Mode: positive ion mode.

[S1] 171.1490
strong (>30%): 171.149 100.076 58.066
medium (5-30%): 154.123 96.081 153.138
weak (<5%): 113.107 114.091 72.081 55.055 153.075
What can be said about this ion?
Ion formula C9H19N2O+; adduct and structure open. tR 16 s.
Peak formulas, by exact mass: 58.066: C3H8N+; 96.081: C6H10N+; 100.076: C5H10NO+; 113.107: C6H13N2+; 153.138: C9H17N2+; 154.123: C9H16NO+; 171.149: C9H19N2O+ (precursor)

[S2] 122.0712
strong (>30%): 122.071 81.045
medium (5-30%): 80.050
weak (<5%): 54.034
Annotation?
Ion formula C6H8N3+; adduct and structure open. tR 17 s.
Peak formulas, by exact mass: 54.034: C3H4N+; 80.050: C5H6N+; 81.045: C4H5N2+; 122.071: C6H8N3+ (precursor)

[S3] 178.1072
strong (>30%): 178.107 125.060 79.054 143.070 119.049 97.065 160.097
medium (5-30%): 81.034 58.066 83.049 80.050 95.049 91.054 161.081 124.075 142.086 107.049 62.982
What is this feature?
C7H16NO4+; most likely C7H15NO4 as [M+H]+. No structure assigned. tR 17 s.
Peak formulas, by exact mass: 58.066: C3H8N+; 79.054: C6H7+; 80.050: C5H6N+; 81.034: C5H5O+; 83.049: C5H7O+; 95.049: C6H7O+; 97.065: C6H9O+; 107.049: C7H7O+; 124.075: C7H10NO+; 125.060: C7H9O2+; 142.086: C7H12NO2+; 143.070: C7H11O3+; 160.097: C7H14NO3+; 161.081: C7H13O4+; 178.107: C7H16NO4+ (precursor)
Possible structures for C7H15NO4 [M+H]+ (probability): Validamine, NC1CC(CO)C(O)C(O)C1O 0.16; other 0.84

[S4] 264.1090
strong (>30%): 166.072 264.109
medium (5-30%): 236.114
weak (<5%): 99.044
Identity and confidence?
C11H14N5O3+; most likely C11H13N5O3 as [M+H]+. No structure assigned. tR 24 s.
Peak formulas, by exact mass: 99.044: C5H7O2+; 166.072: C6H8N5O+; 236.114: C10H14N5O2+; 264.109: C11H14N5O3+ (precursor)

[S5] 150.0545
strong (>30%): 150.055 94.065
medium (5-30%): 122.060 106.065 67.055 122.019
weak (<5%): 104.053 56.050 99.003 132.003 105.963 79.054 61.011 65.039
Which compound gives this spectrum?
Ion formula C8H8NO2+; adduct and structure open. Likely class: Pyridines and derivatives. tR 25 s.
Peak formulas, by exact mass: 67.055: C5H7+; 94.065: C6H8N+; 106.065: C7H8N+; 122.060: C7H8NO+; 150.055: C8H8NO2+ (precursor)
Possible structures for C8H9NO3 [M+H-H2O]+ (probability): Pyridoxal, Cc1ncc(CO)c(C=O)c1O 0.30; other 0.70

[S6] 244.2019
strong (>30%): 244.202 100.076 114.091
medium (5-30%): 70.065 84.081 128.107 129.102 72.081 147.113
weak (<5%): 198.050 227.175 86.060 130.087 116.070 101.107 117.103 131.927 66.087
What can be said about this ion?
Ion formula C12H26N3O2+; adduct and structure open. tR 26 s.
Peak formulas, by exact mass: 70.065: C4H8N+; 72.081: C4H10N+; 84.081: C5H10N+; 86.060: C4H8NO+; 100.076: C5H10NO+; 101.107: C5H13N2+; 114.091: C6H12NO+; 116.070: C5H10NO2+; 117.103: C5H13N2O+; 128.107: C7H14NO+; 129.102: C6H13N2O+; 130.087: C6H12NO2+; 147.113: C6H15N2O2+; 227.175: C12H23N2O2+; 244.202: C12H26N3O2+ (precursor)

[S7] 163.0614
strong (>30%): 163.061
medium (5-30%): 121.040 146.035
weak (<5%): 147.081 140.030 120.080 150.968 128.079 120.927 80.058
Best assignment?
C7H7N4O+; most likely C7H6N4O as [M+H]+. No structure assigned. tR 27 s.
Peak formulas, by exact mass: 121.040: C6H5N2O+; 146.035: C7H4N3O+; 163.061: C7H7N4O+ (precursor)

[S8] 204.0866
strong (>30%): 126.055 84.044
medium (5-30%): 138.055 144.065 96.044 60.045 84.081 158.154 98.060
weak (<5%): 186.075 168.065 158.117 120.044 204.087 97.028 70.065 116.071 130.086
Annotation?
[M+H-H2O]+, C8H15NO6, CC(O)=NC1C(O)OC(CO)C(O)C1O, N-acetylglucosamine [level 2] Alternative with the same formula: N-Acetyl-D-Mannosamine (CC(=O)NC(C=O)C(O)C(O)C(O)CO). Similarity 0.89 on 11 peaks. tR 27 s.
Peak formulas, by exact mass: 60.045: C2H6NO+; 84.044: C4H6NO+; 84.081: C5H10N+; 96.044: C5H6NO+; 97.028: C5H5O2+; 98.060: C5H8NO+; 126.055: C6H8NO2+; 138.055: C7H8NO2+; 144.065: C6H10NO3+; 168.065: C8H10NO3+; 186.075: C8H12NO4+; 204.087: C8H14NO5+ (precursor)

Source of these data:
Source given for the study: environmental samples
Instrument: Q Exactive
Run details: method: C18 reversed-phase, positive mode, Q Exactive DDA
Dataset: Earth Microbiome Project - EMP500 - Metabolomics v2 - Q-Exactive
